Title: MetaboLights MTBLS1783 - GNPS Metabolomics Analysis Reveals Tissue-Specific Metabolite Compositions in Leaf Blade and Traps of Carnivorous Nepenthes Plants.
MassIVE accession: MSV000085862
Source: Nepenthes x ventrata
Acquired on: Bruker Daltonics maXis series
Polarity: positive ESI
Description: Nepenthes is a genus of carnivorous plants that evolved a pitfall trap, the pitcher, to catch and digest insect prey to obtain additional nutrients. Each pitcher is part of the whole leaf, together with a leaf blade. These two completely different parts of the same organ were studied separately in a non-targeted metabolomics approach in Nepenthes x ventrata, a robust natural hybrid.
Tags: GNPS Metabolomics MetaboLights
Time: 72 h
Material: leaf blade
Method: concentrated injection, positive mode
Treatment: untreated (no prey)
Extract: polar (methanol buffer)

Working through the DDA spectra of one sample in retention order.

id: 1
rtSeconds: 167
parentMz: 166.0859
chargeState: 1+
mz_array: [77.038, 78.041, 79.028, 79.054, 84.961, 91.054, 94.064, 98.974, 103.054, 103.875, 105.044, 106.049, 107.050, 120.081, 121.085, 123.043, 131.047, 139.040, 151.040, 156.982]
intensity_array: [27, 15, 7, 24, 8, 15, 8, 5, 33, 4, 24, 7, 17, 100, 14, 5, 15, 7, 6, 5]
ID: Ion C9H12NO2+, likely [M+H]+ of C9H11NO2; structure open.
Assigned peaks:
- m/z 77.038 C6H5+ (loss of C3H7NO2)
- m/z 79.054 C6H7+ (loss of C3H5NO2)
- m/z 91.054 C7H7+ (loss of C2H5NO2)
- m/z 94.064 C6H8N+ (loss of C3H4O2)
- m/z 103.054 C8H7+ (loss of CH5NO2)
- m/z 107.050 C7H7O+ (loss of C2H5NO)
- m/z 120.081 C8H10N+ (loss of CH2O2)
- m/z 123.043 C7H7O2+ (loss of C2H5N)
Structure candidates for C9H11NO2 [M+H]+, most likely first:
- Phenylalanine, NC(Cc1ccccc1)C(=O)O (43%)
- none of these (57%)

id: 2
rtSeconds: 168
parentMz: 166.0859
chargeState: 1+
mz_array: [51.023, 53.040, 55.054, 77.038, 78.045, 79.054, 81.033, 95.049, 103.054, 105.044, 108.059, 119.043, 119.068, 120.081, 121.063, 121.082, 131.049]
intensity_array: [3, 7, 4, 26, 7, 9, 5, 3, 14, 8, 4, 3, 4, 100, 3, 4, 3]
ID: Best structure, with high confidence: Phenylalanine, NC(Cc1ccccc1)C(=O)O (C9H11NO2, [M+H]+). Likely class: Carboxylic acids and derivatives.
Assigned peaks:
- m/z 77.038 C6H5+ phenyl
- m/z 79.054 C6H7+ (*c1ccccc1)
- m/z 81.033 C5H5O+ (loss of C4H7NO)
- m/z 103.054 C8H7+ (loss of CH5NO2)
- m/z 120.081 C8H10N+ phenylalanine immonium
Structure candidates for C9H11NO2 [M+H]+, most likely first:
- Phenylalanine, NC(Cc1ccccc1)C(=O)O (90%)
- none of these (10%)

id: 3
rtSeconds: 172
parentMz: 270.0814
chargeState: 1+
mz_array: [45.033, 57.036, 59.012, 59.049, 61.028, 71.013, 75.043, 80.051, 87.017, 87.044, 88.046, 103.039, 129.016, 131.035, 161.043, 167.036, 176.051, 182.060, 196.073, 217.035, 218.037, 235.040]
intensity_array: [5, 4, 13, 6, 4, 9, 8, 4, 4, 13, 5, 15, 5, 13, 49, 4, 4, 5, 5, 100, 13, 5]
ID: Ion C8H16NO9+, likely [M+NH4]+ of C8H12O9; structure open.
Assigned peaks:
- m/z 45.033 C2H5O+
- m/z 59.012 C2H3O2+
- m/z 59.049 C3H7O+
- m/z 61.028 C2H5O2+
- m/z 71.013 C3H3O2+ (loss of C5H13NO7)
- m/z 75.043 C3H7O2+ (loss of C5H9NO7)
- m/z 87.044 C4H7O2+ (loss of C4H9NO7)
- m/z 103.039 C4H7O3+ (loss of C4H9NO6)
- m/z 161.043 C6H9O5+ (loss of C2H7NO4)
- m/z 217.035 C8H9O7+ (loss of 2 H2O + NH3)

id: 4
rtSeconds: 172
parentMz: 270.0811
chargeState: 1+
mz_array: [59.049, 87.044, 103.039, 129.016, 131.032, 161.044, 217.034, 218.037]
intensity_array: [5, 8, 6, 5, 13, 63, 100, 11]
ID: Ion C8H16NO9+, likely [M+NH4]+ of C8H12O9; structure open.
Assigned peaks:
- m/z 59.049 C3H7O+
- m/z 87.044 C4H7O2+ (loss of C4H9NO7)
- m/z 103.039 C4H7O3+ (loss of C4H9NO6)
- m/z 161.044 C6H9O5+ (loss of C2H7NO4)
- m/z 217.034 C8H9O7+ (loss of 2 H2O + NH3)

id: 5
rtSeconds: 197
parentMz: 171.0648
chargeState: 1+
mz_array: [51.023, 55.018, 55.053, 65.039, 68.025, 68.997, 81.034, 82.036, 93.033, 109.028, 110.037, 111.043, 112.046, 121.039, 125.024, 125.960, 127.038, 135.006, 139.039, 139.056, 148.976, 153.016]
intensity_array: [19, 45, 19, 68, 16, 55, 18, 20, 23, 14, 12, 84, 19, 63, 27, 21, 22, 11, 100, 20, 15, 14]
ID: Ion C8H11O4+, likely [M+H]+ of C8H10O4; structure open. Likely class: Phenols.
Assigned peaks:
- m/z 51.023 C4H3+ (loss of C4H8O4)
- m/z 55.018 C3H3O+ (loss of C5H8O3)
- m/z 55.053 C4H7+ (loss of C4H4O4)
- m/z 65.039 C5H5+ (loss of C3H6O4)
- m/z 68.997 C3HO2+ (loss of C5H10O2)
- m/z 81.034 C5H5O+ (loss of C3H6O3)
- m/z 93.033 C6H5O+ (loss of C2H6O3)
- m/z 109.028 C6H5O2+ (loss of C2H6O2)
- m/z 111.043 C6H7O2+ (loss of C2H4O2)
- m/z 127.038 C6H7O3+ (loss of C2H4O)
- m/z 139.039 C7H7O3+ (loss of CH4O)

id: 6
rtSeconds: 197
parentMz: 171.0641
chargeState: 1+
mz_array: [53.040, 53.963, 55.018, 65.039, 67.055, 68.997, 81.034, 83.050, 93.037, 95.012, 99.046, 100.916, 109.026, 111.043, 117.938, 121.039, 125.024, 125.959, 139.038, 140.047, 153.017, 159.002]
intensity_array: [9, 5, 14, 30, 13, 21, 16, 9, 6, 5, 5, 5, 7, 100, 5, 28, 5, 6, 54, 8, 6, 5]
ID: Composition C8H11O4+; not identified further. Likely class: Phenols. May be an in-source fragment.
Assigned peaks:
- m/z 55.018 C3H3O+ (loss of C5H8O3)
- m/z 65.039 C5H5+ (loss of C3H6O4)
- m/z 67.055 C5H7+ (loss of C3H4O4)
- m/z 68.997 C3HO2+ (loss of C5H10O2)
- m/z 81.034 C5H5O+ (loss of C3H6O3)
- m/z 83.050 C5H7O+ (loss of C3H4O3)
- m/z 95.012 C5H3O2+ (loss of C3H8O2)
- m/z 111.043 C6H7O2+ (loss of C2H4O2)
- m/z 125.024 C6H5O3+ (loss of C2H6O)
- m/z 139.038 C7H7O3+ (loss of CH4O)

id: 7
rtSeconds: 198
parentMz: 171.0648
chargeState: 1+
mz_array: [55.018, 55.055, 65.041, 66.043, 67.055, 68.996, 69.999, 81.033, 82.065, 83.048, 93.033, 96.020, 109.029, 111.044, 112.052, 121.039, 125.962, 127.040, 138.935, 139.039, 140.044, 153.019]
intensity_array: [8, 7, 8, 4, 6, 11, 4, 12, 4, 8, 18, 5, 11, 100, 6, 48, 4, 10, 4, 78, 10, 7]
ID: Composition C8H11O4+; not identified further. Likely class: Phenols. May be an in-source fragment.
Assigned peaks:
- m/z 55.018 C3H3O+ (loss of C5H8O3)
- m/z 81.033 C5H5O+ (loss of C3H6O3)
- m/z 83.048 C5H7O+ (loss of C3H4O3)
- m/z 93.033 C6H5O+ (loss of C2H6O3)
- m/z 111.044 C6H7O2+ (loss of C2H4O2)
- m/z 139.039 C7H7O3+ (loss of CH4O)

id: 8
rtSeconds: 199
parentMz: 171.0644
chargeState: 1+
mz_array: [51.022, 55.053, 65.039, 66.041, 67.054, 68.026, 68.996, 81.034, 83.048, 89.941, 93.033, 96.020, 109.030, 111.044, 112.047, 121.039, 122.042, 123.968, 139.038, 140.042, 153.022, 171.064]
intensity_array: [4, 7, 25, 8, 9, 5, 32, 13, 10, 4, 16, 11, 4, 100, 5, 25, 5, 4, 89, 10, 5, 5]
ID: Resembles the [M+H]+ spectrum of 2,6-Dimethoxy-4-methylphenol (COc1cc(C)cc(OC)c1O, m/z 169.0859); the precursor differs by +O -CH2. (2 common, 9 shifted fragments) Likely C8H10O4, observed as [M+H]+. The link is tentative.
Assigned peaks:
- m/z 65.039 C5H5+ (loss of C3H6O4)
- m/z 67.054 C5H7+ (loss of C3H4O4)
- m/z 81.034 C5H5O+ (loss of C3H6O3)
- m/z 93.033 C6H5O+ (loss of C2H6O3)
- m/z 96.020 C5H4O2+•
- m/z 111.044 C6H7O2+ (loss of C2H4O2)
- m/z 139.038 C7H7O3+ (loss of CH4O)
- m/z 171.064 precursor

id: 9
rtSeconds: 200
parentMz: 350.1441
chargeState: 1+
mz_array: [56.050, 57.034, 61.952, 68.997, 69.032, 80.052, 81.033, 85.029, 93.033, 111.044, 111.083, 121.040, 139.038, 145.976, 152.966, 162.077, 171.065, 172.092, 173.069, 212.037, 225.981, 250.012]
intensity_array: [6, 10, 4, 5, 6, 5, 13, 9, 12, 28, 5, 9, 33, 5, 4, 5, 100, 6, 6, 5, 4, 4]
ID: Ion C14H24NO9+, likely [M+NH4]+ of C14H20O9; structure open. Likely class: Organooxygen compounds.
Assigned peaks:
- m/z 57.034 C3H5O+
- m/z 68.997 C3HO2+
- m/z 81.033 C5H5O+
- m/z 85.029 C4H5O2+
- m/z 93.033 C6H5O+
- m/z 111.044 C6H7O2+
- m/z 139.038 C7H7O3+
- m/z 152.966 C2HO8+ (loss of C12H23NO)
- m/z 171.065 C8H11O4+ (loss of C6H13NO5)
Structure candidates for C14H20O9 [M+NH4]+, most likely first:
- Koaburaside, COc1cc(OC2OC(CO)C(O)C(O)C2O)cc(OC)c1O (23%)
- Leonuriside A, COc1cc(O)cc(OC)c1OC1OC(CO)C(O)C(O)C1O (10%)
- COc1ccc(O)c(OC2OC(CO)C(O)C(O)C2O)c1OC (5%)
- none of these (62%)

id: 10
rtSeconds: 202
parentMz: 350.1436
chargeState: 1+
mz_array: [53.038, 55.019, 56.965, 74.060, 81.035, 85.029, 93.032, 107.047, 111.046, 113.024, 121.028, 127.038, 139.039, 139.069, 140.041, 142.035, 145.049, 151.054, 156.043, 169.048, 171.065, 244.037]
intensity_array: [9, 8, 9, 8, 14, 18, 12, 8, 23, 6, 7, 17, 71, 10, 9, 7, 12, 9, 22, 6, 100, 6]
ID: Composition C14H24NO9+; not identified further.
Assigned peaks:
- m/z 53.038 C4H5+
- m/z 55.019 C3H3O+
- m/z 113.024 C5H5O3+
- m/z 121.028 C7H5O2+
- m/z 127.038 C6H7O3+
- m/z 139.039 C7H7O3+
- m/z 145.049 C6H9O4+
- m/z 151.054 C12H7+ (loss of C2H17NO9)
- m/z 156.043 C10H6NO+ (loss of C4H18O8)
- m/z 169.048 C8H9O4+ (loss of C6H15NO5)
- m/z 171.065 C8H11O4+ (loss of C6H13NO5)

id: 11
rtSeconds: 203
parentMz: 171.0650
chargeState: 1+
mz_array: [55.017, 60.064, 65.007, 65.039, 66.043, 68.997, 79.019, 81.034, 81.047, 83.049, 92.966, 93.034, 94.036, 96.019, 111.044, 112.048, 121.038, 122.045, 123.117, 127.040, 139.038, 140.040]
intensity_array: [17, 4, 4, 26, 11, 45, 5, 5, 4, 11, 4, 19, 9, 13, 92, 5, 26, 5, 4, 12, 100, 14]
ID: Composition C8H11O4+; not identified further. Likely class: Phenols. May be an in-source fragment.
Assigned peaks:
- m/z 55.017 C3H3O+ (loss of C5H8O3)
- m/z 65.039 C5H5+ (loss of C3H6O4)
- m/z 68.997 C3HO2+ (loss of C5H10O2)
- m/z 83.049 C5H7O+ (loss of C3H4O3)
- m/z 93.034 C6H5O+ (loss of C2H6O3)
- m/z 96.019 C5H4O2+•
- m/z 111.044 C6H7O2+ (loss of C2H4O2)
- m/z 139.038 C7H7O3+ (loss of CH4O)

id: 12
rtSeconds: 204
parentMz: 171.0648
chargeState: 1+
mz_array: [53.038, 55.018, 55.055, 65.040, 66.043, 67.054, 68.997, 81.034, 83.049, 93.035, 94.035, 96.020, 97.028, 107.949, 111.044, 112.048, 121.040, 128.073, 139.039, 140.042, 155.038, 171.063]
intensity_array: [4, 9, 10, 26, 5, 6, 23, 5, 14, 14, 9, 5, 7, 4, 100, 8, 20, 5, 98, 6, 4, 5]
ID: Composition C8H11O4+; not identified further. Likely class: Phenols. May be an in-source fragment.
Assigned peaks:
- m/z 53.038 C4H5+ (loss of C4H6O4)
- m/z 55.018 C3H3O+ (loss of C5H8O3)
- m/z 55.055 C4H7+ (loss of C4H4O4)
- m/z 67.054 C5H7+ (loss of C3H4O4)
- m/z 68.997 C3HO2+ (loss of C5H10O2)
- m/z 83.049 C5H7O+ (loss of C3H4O3)
- m/z 97.028 C5H5O2+ (loss of C3H6O2)
- m/z 111.044 C6H7O2+ (loss of C2H4O2)
- m/z 139.039 C7H7O3+ (loss of CH4O)
- m/z 171.063 precursor

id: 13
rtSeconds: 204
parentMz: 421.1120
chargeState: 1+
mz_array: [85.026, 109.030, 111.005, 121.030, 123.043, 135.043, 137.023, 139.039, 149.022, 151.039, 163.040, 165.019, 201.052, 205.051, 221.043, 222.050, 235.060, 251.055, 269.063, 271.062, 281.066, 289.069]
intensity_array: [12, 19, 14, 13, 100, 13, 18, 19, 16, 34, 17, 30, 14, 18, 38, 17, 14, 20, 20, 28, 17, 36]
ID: Composition C20H21O10+; not identified further.
Assigned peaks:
- m/z 123.043 C7H7O2+
- m/z 135.043 C8H7O2+
- m/z 137.023 C7H5O3+
- m/z 139.039 C7H7O3+
- m/z 149.022 C8H5O3+
- m/z 151.039 C8H7O3+
- m/z 221.043 C11H9O5+
- m/z 235.060 C12H11O5+ (loss of C8H10O5)
- m/z 251.055 C12H11O6+ (loss of C8H10O4)
- m/z 281.066 C13H13O7+ (loss of C7H8O3)
- m/z 289.069 C15H13O6+ (loss of C5H8O4)
Structure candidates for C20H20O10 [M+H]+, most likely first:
- Oc1cc(O)c2c(c1)OC(c1ccc(O)c(O)c1)C(OC1OCC(O)C(O)C1O)=C2 (7%)
- OCC1OC(OC2=Cc3c(O)cc(O)cc3OC2c2ccc(O)c(O)c2)C(O)C1O (7%)
- none of these (86%)

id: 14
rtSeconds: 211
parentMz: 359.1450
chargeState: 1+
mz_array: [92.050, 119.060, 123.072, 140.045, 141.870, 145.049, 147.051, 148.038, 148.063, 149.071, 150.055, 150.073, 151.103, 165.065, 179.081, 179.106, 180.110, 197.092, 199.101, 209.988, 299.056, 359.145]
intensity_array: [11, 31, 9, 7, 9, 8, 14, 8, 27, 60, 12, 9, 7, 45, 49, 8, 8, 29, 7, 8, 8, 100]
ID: Ion C15H23N2O8+, likely [M+H]+ of C15H22N2O8; structure open. Likely class: Pyridines and derivatives.
Assigned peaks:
- m/z 92.050 C6H6N+
- m/z 119.060 C7H7N2+
- m/z 145.049 C6H9O4+
- m/z 148.038 C8H6NO2+
- m/z 148.063 C8H8N2O+•
- m/z 149.071 C8H9N2O+
- m/z 150.055 C8H8NO2+
- m/z 165.065 C8H9N2O2+ (loss of C7H14O6)
- m/z 179.081 C9H11N2O2+ (loss of C6H12O6)
- m/z 179.106 C11H15O2+ (loss of C4H8N2O6)
- m/z 197.092 C9H13N2O3+ (loss of C6H10O5)
- m/z 359.145 precursor

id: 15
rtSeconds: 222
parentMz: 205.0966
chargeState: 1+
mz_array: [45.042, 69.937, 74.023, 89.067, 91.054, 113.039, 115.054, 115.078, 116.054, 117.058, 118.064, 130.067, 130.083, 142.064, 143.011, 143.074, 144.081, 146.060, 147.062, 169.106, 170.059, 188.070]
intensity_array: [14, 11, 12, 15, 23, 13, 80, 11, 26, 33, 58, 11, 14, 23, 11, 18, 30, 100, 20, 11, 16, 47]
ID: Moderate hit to Tryptophan, NC(Cc1c[nH]c2ccccc12)C(=O)O; C11H12N2O2 as [M+H]+. The formula is firmer than the structure. Compound class: Organoheterocyclic compounds / Indoles and derivatives.
Assigned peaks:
- m/z 91.054 C7H7+ (loss of C4H6N2O2)
- m/z 115.054 C9H7+ (loss of C2H6N2O2)
- m/z 117.058 C8H7N+•
- m/z 118.064 C8H8N+ (loss of C3H5NO2)
- m/z 142.064 C10H8N+ (loss of CH5NO2)
- m/z 144.081 C10H10N+ (loss of CH3NO2)
- m/z 146.060 C9H8NO+ (loss of C2H5NO)
- m/z 170.059 C11H8NO+ (loss of H2O + NH3)
- m/z 188.070 C11H10NO2+ (loss of NH3)

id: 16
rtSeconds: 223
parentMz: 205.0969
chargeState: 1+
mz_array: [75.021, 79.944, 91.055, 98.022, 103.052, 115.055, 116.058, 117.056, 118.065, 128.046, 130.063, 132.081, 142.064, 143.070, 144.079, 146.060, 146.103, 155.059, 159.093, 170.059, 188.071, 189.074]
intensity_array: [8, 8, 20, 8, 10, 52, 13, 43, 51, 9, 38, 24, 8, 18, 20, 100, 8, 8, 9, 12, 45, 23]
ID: Tentative: Tryptophan (C11H12N2O2, [M+H]+), NC(Cc1c[nH]c2ccccc12)C(=O)O, or a close isomer. (Organoheterocyclic compounds / Indoles and derivatives).
Assigned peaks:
- m/z 115.055 C9H7+ (loss of C2H6N2O2)
- m/z 117.056 C8H7N+•
- m/z 118.065 C8H8N+ (loss of C3H5NO2)
- m/z 132.081 C9H10N+ (loss of C2H3NO2)
- m/z 142.064 C10H8N+ (loss of CH5NO2)
- m/z 146.060 C9H8NO+ (loss of C2H5NO)
- m/z 170.059 C11H8NO+ (loss of H2O + NH3)
- m/z 188.071 C11H10NO2+ (loss of NH3)

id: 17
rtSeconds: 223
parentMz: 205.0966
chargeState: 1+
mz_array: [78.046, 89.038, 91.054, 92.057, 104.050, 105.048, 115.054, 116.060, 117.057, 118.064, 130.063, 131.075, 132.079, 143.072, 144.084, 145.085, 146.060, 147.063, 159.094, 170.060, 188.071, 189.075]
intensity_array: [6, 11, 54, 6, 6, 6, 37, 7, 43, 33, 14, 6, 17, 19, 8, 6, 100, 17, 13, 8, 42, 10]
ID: Level 3: C11H12N2O2 | [M+H]+ | Tryptophan or isomer | NC(Cc1c[nH]c2ccccc12)C(=O)O. Belongs to Indoles and derivatives.
Assigned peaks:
- m/z 91.054 C7H7+ (loss of C4H6N2O2)
- m/z 115.054 C9H7+ (loss of C2H6N2O2)
- m/z 117.057 C8H7N+•
- m/z 118.064 C8H8N+ (loss of C3H5NO2)
- m/z 143.072 C10H9N+•
- m/z 146.060 C9H8NO+ (loss of C2H5NO)
- m/z 170.060 C11H8NO+ (loss of H2O + NH3)
- m/z 188.071 C11H10NO2+ (loss of NH3)

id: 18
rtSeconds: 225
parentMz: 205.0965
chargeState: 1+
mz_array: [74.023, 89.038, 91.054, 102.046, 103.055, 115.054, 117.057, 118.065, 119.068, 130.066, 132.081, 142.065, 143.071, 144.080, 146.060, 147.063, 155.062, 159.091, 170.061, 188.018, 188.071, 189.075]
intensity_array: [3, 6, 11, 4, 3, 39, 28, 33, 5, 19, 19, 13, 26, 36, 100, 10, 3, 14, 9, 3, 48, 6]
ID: Putatively Tryptophan (C11H12N2O2, [M+H]+): C(=O)(O)C(N)Cc1c[nH]c2ccccc12. Class: Indoles and derivatives.
Assigned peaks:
- m/z 91.054 C7H7+ (loss of C4H6N2O2)
- m/z 115.054 C9H7+ (loss of C2H6N2O2)
- m/z 117.057 C8H7N+•
- m/z 118.065 C8H8N+ (*c1c[nH]c2ccccc12)
- m/z 132.081 C9H10N+ (*Cc1c[nH]c2ccccc12)
- m/z 142.065 C10H8N+ (loss of CH5NO2)
- m/z 144.080 C10H10N+ (loss of CH3NO2)
- m/z 146.060 C9H8NO+ (loss of C2H5NO)
- m/z 159.091 C10H11N2+ tryptophan immonium
- m/z 188.071 C11H10NO2+ (loss of NH3)

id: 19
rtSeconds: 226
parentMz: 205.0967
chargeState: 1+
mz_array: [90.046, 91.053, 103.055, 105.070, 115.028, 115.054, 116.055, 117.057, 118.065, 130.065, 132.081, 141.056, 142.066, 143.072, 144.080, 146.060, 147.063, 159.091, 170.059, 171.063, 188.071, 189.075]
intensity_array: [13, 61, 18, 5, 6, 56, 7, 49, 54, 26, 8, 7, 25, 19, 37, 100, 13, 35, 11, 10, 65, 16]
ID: Tentative: Tryptophan (C11H12N2O2, [M+H]+), NC(Cc1c[nH]c2ccccc12)C(=O)O, or a close isomer. Compound class: Organoheterocyclic compounds > Indoles and derivatives.
Assigned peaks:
- m/z 91.053 C7H7+ (loss of C4H6N2O2)
- m/z 115.054 C9H7+ (loss of C2H6N2O2)
- m/z 117.057 C8H7N+•
- m/z 118.065 C8H8N+ (loss of C3H5NO2)
- m/z 130.065 C9H8N+ (loss of C2H5NO2)
- m/z 132.081 C9H10N+ (loss of C2H3NO2)
- m/z 143.072 C10H9N+•
- m/z 144.080 C10H10N+ (loss of CH3NO2)
- m/z 146.060 C9H8NO+ (loss of C2H5NO)
- m/z 159.091 C10H11N2+ (loss of CH2O2)
- m/z 170.059 C11H8NO+ (loss of H2O + NH3)
- m/z 188.071 C11H10NO2+ (loss of NH3)

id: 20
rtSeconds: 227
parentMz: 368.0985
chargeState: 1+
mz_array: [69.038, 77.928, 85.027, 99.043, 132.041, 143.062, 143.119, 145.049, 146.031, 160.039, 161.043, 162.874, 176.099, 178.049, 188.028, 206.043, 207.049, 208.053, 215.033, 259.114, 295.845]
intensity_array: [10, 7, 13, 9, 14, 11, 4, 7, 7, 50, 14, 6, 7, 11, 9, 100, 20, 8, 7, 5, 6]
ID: Ion C16H18NO9+, likely [M+H]+ of C16H17NO9; structure open.
Assigned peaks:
- m/z 99.043 C5H7O2+
- m/z 145.049 C6H9O4+
- m/z 160.039 C9H6NO2+
- m/z 178.049 C9H8NO3+ (loss of C7H10O6)
- m/z 206.043 C10H8NO4+ (loss of C6H10O5)
- m/z 215.033 C12H7O4+ (loss of C4H11NO5)
Structure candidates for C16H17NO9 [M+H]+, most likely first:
- Xanthurenate-8-O-glucoside, O=C(O)c1cc(O)c2cccc(OC3OC(CO)C(O)C(O)C3O)c2n1 (15%)
- none of these (85%)

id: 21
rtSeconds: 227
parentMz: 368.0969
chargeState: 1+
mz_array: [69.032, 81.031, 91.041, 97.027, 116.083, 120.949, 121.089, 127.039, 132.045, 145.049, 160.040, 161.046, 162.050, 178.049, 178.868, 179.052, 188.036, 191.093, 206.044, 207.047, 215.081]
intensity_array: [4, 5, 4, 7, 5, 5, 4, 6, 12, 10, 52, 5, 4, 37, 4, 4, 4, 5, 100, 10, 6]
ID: Ion C16H18NO9+, likely [M+H]+ of C16H17NO9; structure open.
Assigned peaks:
- m/z 127.039 C6H7O3+
- m/z 132.045 C8H6NO+
- m/z 145.049 C6H9O4+
- m/z 178.049 C9H8NO3+ (loss of C7H10O6)
- m/z 206.044 C10H8NO4+ (loss of C6H10O5)
Structure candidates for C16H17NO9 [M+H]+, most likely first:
- Xanthurenate-8-O-glucoside, O=C(O)c1cc(O)c2cccc(OC3OC(CO)C(O)C(O)C3O)c2n1 (16%)
- none of these (84%)

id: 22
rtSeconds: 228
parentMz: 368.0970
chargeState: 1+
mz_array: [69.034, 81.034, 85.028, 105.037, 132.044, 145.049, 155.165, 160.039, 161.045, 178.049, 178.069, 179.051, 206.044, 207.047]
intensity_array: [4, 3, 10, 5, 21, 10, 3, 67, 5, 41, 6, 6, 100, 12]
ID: Ion C16H18NO9+, likely [M+H]+ of C16H17NO9; structure open.
Assigned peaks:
- m/z 85.028 C4H5O2+
- m/z 132.044 C8H6NO+
- m/z 145.049 C6H9O4+
- m/z 160.039 C9H6NO2+
- m/z 178.049 C9H8NO3+ (loss of C7H10O6)
- m/z 206.044 C10H8NO4+ (loss of C6H10O5)
Structure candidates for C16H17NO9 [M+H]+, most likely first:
- Xanthurenate-8-O-glucoside, O=C(O)c1cc(O)c2cccc(OC3OC(CO)C(O)C(O)C3O)c2n1 (16%)
- none of these (84%)

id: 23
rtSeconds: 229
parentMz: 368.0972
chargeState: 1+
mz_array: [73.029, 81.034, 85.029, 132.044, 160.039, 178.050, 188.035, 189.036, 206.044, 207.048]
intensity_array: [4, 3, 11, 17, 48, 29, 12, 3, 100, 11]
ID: Ion C16H18NO9+, likely [M+H]+ of C16H17NO9; structure open.
Assigned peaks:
- m/z 85.029 C4H5O2+
- m/z 132.044 C8H6NO+
- m/z 160.039 C9H6NO2+
- m/z 178.050 C9H8NO3+ (loss of C7H10O6)
- m/z 206.044 C10H8NO4+ (loss of C6H10O5)
Structure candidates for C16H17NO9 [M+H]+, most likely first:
- Xanthurenate-8-O-glucoside, O=C(O)c1cc(O)c2cccc(OC3OC(CO)C(O)C(O)C3O)c2n1 (16%)
- none of these (84%)

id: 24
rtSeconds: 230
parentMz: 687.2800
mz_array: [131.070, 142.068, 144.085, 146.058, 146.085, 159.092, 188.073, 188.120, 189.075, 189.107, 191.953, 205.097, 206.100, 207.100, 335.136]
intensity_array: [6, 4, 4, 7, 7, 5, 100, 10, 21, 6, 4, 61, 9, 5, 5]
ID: Unassigned.

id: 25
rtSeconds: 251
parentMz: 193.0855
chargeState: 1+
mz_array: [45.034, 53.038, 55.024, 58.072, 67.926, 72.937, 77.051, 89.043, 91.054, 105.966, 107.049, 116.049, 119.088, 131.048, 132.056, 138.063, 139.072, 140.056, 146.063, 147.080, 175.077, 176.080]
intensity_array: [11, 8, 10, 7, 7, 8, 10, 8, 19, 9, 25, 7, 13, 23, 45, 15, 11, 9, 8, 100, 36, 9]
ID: Composition C11H13O3+; not identified further.
Assigned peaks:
- m/z 45.034 C2H5O+ (loss of C9H8O2)
- m/z 53.038 C4H5+ (loss of C7H8O3)
- m/z 91.054 C7H7+ (loss of C4H6O3)
- m/z 107.049 C7H7O+ (loss of C4H6O2)
- m/z 131.048 C9H7O+ (loss of C2H6O2)
- m/z 132.056 C9H8O+•
- m/z 147.080 C10H11O+ (loss of CH2O2)
Structure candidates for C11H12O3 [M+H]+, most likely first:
- 8-hydroxy-3,7-dimethyl-3,4-dihydroisochromen-1-one, Cc1ccc2c(c1O)C(=O)OC(C)C2 (10%)
- 5-Methylmellein, Cc1ccc(O)c2c1CC(C)OC2=O (4%)
- 6,7-dihydroxy-3-methyl-3,4-dihydro-2H-naphthalen-1-one, CC1CC(=O)c2cc(O)c(O)cc2C1 (4%)
- none of these (82%)
